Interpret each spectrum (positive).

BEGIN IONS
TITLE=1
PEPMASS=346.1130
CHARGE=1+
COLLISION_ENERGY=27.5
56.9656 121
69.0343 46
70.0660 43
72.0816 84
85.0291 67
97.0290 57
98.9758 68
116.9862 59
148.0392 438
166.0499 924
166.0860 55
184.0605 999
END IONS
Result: C14H20NO9+; most likely C14H19NO9 as [M+H]+. No structure assigned. Estimated probability 0.94.

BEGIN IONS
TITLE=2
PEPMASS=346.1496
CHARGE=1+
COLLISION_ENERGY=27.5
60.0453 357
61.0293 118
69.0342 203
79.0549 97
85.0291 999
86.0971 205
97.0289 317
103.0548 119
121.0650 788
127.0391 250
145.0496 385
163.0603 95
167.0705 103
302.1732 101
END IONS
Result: The ion is C15H24NO8+. Estimated probability 1.00.

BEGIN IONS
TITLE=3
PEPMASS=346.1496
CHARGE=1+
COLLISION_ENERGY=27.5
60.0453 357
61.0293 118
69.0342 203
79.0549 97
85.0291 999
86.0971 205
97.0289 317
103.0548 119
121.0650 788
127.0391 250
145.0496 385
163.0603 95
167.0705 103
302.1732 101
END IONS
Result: The ion is C15H24NO8+. Estimated probability 1.00.

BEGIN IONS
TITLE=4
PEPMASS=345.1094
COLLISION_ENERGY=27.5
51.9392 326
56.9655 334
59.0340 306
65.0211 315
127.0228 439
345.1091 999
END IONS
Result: Unassigned.

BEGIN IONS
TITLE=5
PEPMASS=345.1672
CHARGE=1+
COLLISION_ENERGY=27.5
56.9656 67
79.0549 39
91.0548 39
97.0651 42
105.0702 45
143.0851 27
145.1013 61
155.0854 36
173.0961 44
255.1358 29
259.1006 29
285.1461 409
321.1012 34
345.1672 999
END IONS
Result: C18H26NaO5+; most likely C18H26O5 as [M+Na]+. No structure assigned. Estimated probability 0.98.

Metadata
Organism listed for the study: Liriodendron chinense
Acquired on: Q Exactive
Data set: Reference metabolome of Liriodendron chinense, several tissues, redundant spectra removed
